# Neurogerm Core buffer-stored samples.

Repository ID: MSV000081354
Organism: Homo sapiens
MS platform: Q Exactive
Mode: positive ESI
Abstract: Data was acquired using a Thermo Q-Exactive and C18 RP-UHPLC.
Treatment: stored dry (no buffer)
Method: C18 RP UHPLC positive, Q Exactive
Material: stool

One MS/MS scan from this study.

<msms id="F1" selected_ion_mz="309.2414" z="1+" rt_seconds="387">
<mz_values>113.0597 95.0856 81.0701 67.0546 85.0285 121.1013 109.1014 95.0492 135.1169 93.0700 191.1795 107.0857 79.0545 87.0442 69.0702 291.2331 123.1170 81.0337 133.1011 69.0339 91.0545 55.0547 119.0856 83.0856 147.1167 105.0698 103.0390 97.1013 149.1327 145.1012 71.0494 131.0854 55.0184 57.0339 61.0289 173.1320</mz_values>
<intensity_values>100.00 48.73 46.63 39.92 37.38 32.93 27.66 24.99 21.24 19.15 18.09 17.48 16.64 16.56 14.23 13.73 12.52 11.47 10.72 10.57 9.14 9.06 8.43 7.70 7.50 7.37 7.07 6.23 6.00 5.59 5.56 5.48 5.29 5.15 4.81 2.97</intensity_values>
<label>"C6H9O2+" "C7H11+" "C6H9+" "C5H7+" "C4H5O2+" "C9H13+" "C8H13+" "C6H7O+" "C10H15+" "C7H9+" "C14H23+" "C8H11+" "C6H7+" "C4H7O2+" "C5H9+" "C19H31O2+ loss of H2O" "C9H15+" "C5H5O+" "C10H13+" "C4H5O+" "C7H7+" "C4H7+" "C9H11+" "C6H11+" "C11H15+" "C8H9+" "C4H7O3+" "C7H13+" "C11H17+" "C11H13+" "C4H7O+" "C10H11+" "C3H3O+" "C3H5O+" "C2H5O2+" ""</label>
</msms>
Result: Ion formula C19H33O3+; adduct and structure open. (p = 1.00)
